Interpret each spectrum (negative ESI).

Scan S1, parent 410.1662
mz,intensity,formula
61.9882,100,
59.0137,6,C2H3O2-
Annotation: Formula only (level 4): ion C16H28NO11-; adduct uncertain. Collision energy 27.5.

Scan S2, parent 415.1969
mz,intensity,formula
59.0137,100,C2H3O2-
73.0294,80,C3H5O2-
101.0243,67,C4H5O3-
71.0138,52,C3H3O2-
415.1966,28,C20H31O9- precursor
89.0244,21,C3H5O3-
83.0138,21,C4H3O2-
113.0244,16,C5H5O3-
161.0454,11,C6H9O5-
193.1231,10,C12H17O2-
373.1861,9,C18H29O8- (loss of C2H2O)
85.0294,8,C4H5O2-
119.0349,8,C4H7O4-
131.0349,5,C5H7O4-
143.0349,4,C6H7O4-
Annotation: Likely formula C20H32O9 ([M-H]-, ion C20H31O9-). Estimated probability 0.98. Collision energy 27.5.

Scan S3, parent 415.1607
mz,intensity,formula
108.0216,100,C6H4O2-•
59.0137,97,C2H3O2-
89.0244,51,C3H5O3-
71.0137,48,C3H3O2-
145.0294,25,C9H5O2-
125.0244,24,C6H5O3-
109.0297,24,C6H5O2-
101.0243,23,C4H5O3-
168.0062,22,C7H4O5-•
119.0349,19,C4H7O4-
355.1387,18,
113.0243,15,C5H5O3-
149.9957,14,
173.1333,13,C13H17-
85.0295,11,C4H5O2-
101.0607,11,C5H9O2-
151.0400,10,C8H7O3-
124.0166,8,
95.0137,7,C5H3O2-
117.0345,7,C8H5O-
163.0397,5,C9H7O3-
120.9964,5,
179.0560,5,C6H11O6-
121.0292,5,C7H5O2-
123.0089,5,
161.0453,5,C6H9O5-
Annotation: Ion formula C19H27O10-; adduct and structure open. Estimated probability 0.98. Collision energy 27.5.

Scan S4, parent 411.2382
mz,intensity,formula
293.2119,100,C18H29O3- (loss of C4H6O4)
275.2010,88,C18H27O2- (loss of C4H8O5)
135.0299,67,C4H7O5-
75.0087,61,C2H3O3-
171.1025,49,C9H15O3-
121.1023,21,C9H13-
59.0137,16,C2H3O2-
294.2156,9,
276.2053,8,
61.9883,8,
89.0245,7,C3H5O3-
72.9931,5,C2HO3-
231.2116,5,C17H27- (loss of C5H8O7)
71.0138,4,C3H3O2-
Annotation: Ion formula C22H35O7-; adduct and structure open. Estimated probability 0.95. Collision energy 27.5.

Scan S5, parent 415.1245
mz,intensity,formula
415.1251,100,C18H23O11- precursor
145.0294,81,C9H5O2-
125.0244,61,C6H5O3-
168.0063,60,C7H4O5-•
59.0138,46,C2H3O2-
89.0244,33,C3H5O3-
149.9957,31,
71.0138,28,C3H3O2-
117.0345,24,C8H5O-
101.0243,20,C4H5O3-
124.0166,17,C6H4O3-•
119.0350,12,C4H7O4-
113.0243,11,C5H5O3-
120.9965,9,
163.0400,9,C9H7O3-
85.0294,8,C4H5O2-
119.0499,8,C8H7O-
123.0088,6,
169.0135,5,
397.1104,5,
161.0459,4,C6H9O5-
151.0035,4,
69.0343,4,C4H5O-
179.0555,4,C6H11O6-
101.0604,3,C5H9O2-
Annotation: Likely formula C18H24O11 ([M-H]-, ion C18H23O11-). Estimated probability 0.96. Collision energy 27.5.

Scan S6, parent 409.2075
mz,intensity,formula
59.0137,100,C2H3O2-
89.0244,17,C3H5O3-
349.1859,15,C16H29O8- (loss of C2H4O2)
71.0138,11,C3H3O2-
179.0561,10,C6H11O6-
101.0244,8,C4H5O3-
165.0557,7,
113.0243,6,C5H5O3-
119.0348,5,C4H7O4-
161.0457,5,C6H9O5-
61.9883,5,
150.0326,5,
Annotation: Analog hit: 2-(hydroxymethyl)-6-[[(1R,4S)-2,2,4-trimethyl-3-oxabicyclo[2.2.2]octan-5-yl]oxy]oxane-3,4,5-triol | CC1(C)OC2(C)CCC1CC2OC1OC(CO)C(O)C(O)C1O | [M+CH3COO]- | delta +18.0106 | +H2O. Ion formula C18H33O10-. The formula is firmer than the structure. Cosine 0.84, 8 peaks. Collision energy 27.5.

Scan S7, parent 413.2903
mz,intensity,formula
59.0137,100,C2H3O2-
Annotation: Ion formula C23H41O6-; adduct and structure open. Estimated probability 0.98. Collision energy 27.5.

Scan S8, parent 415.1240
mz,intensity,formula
125.0243,100,C6H5O3-
253.0713,61,C12H13O6- (loss of C6H10O5)
125.0606,15,C7H9O2-
57.0344,8,C3H5O-
149.0241,7,C8H5O3-
415.1221,4,C18H23O11- precursor
Annotation: Likely formula C18H24O11 ([M-H]-, ion C18H23O11-). Estimated probability 0.98. Collision energy 27.5.

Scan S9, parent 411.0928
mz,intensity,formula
249.0400,100,C12H9O6- (loss of C6H10O5)
205.0503,62,C11H9O4-
177.0192,20,C9H5O4-
119.0501,9,C8H7O-
250.0431,7,
163.0400,7,C9H7O3-
131.0712,6,C6H11O3-
187.0400,6,C11H7O3-
177.0551,6,C10H9O3-
161.0607,5,C10H9O2-
137.0609,5,C8H9O2-
206.0538,4,
Annotation: Likely formula C18H20O11 ([M-H]-, ion C18H19O11-). Estimated probability 0.99. Collision energy 27.5.

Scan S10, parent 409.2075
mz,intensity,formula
59.0138,100,C2H3O2-
349.1863,46,C16H29O8- (loss of C2H4O2)
165.0555,41,C9H9O3-
150.0322,25,C8H6O3-•
71.0138,25,C3H3O2-
161.0454,24,C6H9O5-
101.0244,19,C4H5O3-
195.0661,16,C10H11O4-
89.0244,15,C3H5O3-
113.0244,12,C5H5O3-
85.0295,9,C4H5O2-
73.0295,7,C3H5O2-
119.0349,6,C4H7O4-
179.0562,5,C6H11O6-
61.9883,5,
149.0242,5,C8H5O3-
122.0374,4,
Annotation: Ion formula C18H33O10-; adduct and structure open. Estimated probability 0.99. Collision energy 27.5.

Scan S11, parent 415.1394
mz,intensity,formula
145.0293,100,C9H5O2-
415.1390,32,C22H23O8- precursor
117.0345,26,C8H5O-
163.0399,11,C9H7O3-
119.0501,10,C8H7O-
146.0327,4,
Annotation: Likely formula C22H24O8 ([M-H]-, ion C22H23O8-). Likely class: Cinnamic acids and derivatives. Estimated probability 0.98. Collision energy 27.5.

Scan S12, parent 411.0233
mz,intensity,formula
96.9600,100,HO4S-
241.0020,70,C6H9O8S- (loss of C7H6O5)
411.0233,57,C13H15O13S- precursor
169.0141,25,C7H5O5-
125.0243,15,C6H5O3-
138.9706,11,C2H3O5S-
Annotation: Ion formula C13H15O13S-; adduct and structure open. Estimated probability 1.00. Collision energy 27.5.

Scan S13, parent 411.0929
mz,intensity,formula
145.0294,100,C9H5O2-
101.0607,40,C5H9O2-
117.0346,19,C8H5O-
59.0137,17,C2H3O2-
96.9600,15,
163.0400,11,C9H7O3-
367.1031,7,C17H19O9- (loss of CO2)
71.0138,7,C3H3O2-
119.0501,6,C8H7O-
146.0328,6,
89.0244,5,C3H5O3-
101.0244,5,C4H5O3-
175.0396,5,C10H7O3-
187.0402,4,C11H7O3-
61.9882,4,
Annotation: Likely formula C18H20O11 ([M-H]-, ion C18H19O11-). Estimated probability 0.96. Collision energy 27.5.
Structure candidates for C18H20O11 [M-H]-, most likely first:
O=C(O)CC(=O)OCC1OC(OC(=O)C=Cc2ccc(O)cc2)C(O)C(O)C1O (in silico) 0.05
O=C(O)CC(=O)OCC1OC(O)C(OC(=O)C=Cc2ccc(O)cc2)C(O)C1O (in silico) 0.05
something else 0.90

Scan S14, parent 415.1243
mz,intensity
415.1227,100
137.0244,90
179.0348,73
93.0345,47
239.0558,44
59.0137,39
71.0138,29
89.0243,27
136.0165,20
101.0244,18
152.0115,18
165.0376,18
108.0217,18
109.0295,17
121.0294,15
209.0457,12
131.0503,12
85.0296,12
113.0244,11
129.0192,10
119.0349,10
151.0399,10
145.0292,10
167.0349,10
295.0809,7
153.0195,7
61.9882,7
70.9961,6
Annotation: No confident match or formula. Collision energy 27.5.

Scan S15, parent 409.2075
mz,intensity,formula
59.0137,100,C2H3O2-
349.1862,44,
89.0244,36,C3H5O3-
71.0137,21,C3H3O2-
179.0560,18,C6H11O6-
101.0243,14,C4H5O3-
119.0349,14,C4H7O4-
113.0243,11,C5H5O3-
161.0456,6,C6H9O5-
191.0556,5,
350.1885,5,
85.0294,5,
Annotation: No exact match. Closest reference: 2-(hydroxymethyl)-6-(6-hydroxy-6-methyl-3-propan-2-ylcyclohex-3-en-1-yl)oxyoxane-3,4,5-triol, CC(C)C1=CCC(C)(O)C(OC2OC(CO)C(O)C(O)C2O)C1 ([M+CH3COO]- 391.1974), shifted by +18.0106 (+H2O). That gives C18H33O10-. Treat the relationship as a lead only. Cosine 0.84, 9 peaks. Collision energy 27.5.

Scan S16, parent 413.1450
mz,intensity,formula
413.1445,100,C19H25O10- precursor
175.0398,99,C10H7O3-
160.0164,78,
59.0137,38,C2H3O2-
161.0244,34,C9H5O3-
57.0344,31,C3H5O-
99.0451,25,C5H7O2-
101.0244,17,C4H5O3-
132.0217,17,
71.0138,16,C3H3O2-
193.0503,16,C10H9O4-
134.0374,12,C8H6O2-•
133.0297,12,C8H5O2-
125.0244,11,C6H5O3-
98.9558,9,
85.0296,8,C4H5O2-
96.9599,8,
137.0244,7,C7H5O3-
113.0245,6,C5H5O3-
269.1042,6,C13H17O6- (loss of C6H8O4)
161.0444,6,
73.0294,5,C3H5O2-
176.0430,5,
174.0193,4,
Annotation: Likely formula C19H26O10 ([M-H]-, ion C19H25O10-). Estimated probability 0.98. Collision energy 27.5.

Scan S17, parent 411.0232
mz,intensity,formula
96.9600,100,HO4S-
241.0020,60,C6H9O8S- (loss of C7H6O5)
411.0239,50,C13H15O13S- precursor
169.0141,21,C7H5O5-
125.0243,15,C6H5O3-
138.9705,10,C2H3O5S-
263.0578,7,
71.0138,6,C3H3O2-
331.0659,5,
Annotation: Ion formula C13H15O13S-; adduct and structure open. Estimated probability 1.00. Collision energy 27.5.

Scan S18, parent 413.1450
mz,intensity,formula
145.0294,100,C9H5O2-
413.1451,48,C19H25O10- precursor
117.0346,25,C8H5O-
163.0399,14,C9H7O3-
119.0501,9,C8H7O-
59.0138,6,C2H3O2-
191.0347,4,C10H7O4-
146.0329,4,
Annotation: Likely formula C19H26O10 ([M-H]-, ion C19H25O10-). Estimated probability 0.98. Collision energy 27.5.

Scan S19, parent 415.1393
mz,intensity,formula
145.0294,100,C9H5O2-
415.1392,34,C22H23O8- precursor
117.0346,29,C8H5O-
119.0501,11,C8H7O-
163.0399,11,C9H7O3-
146.0327,5,
Annotation: Likely formula C22H24O8 ([M-H]-, ion C22H23O8-). Likely class: Cinnamic acids and derivatives. Estimated probability 0.98. Collision energy 27.5.

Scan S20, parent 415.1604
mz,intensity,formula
145.0294,100,C9H5O2-
59.0137,71,C2H3O2-
193.0867,44,C11H13O3-
117.0346,28,C8H5O-
163.0400,18,C9H7O3-
71.0137,16,C3H3O2-
101.0242,11,C4H5O3-
119.0501,10,C8H7O-
161.0455,10,C6H9O5-
89.0243,9,C3H5O3-
113.0244,6,C5H5O3-
85.0295,6,C4H5O2-
119.0351,4,C4H7O4-
Annotation: Ion formula probably C19H27O10-. Estimated probability 0.83. Collision energy 27.5.

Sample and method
Source given for the study: Salix chienii
MS platform: Q Exactive
Dataset: Reference metabolome of Salix chienii, several tissues, redundant spectra removed
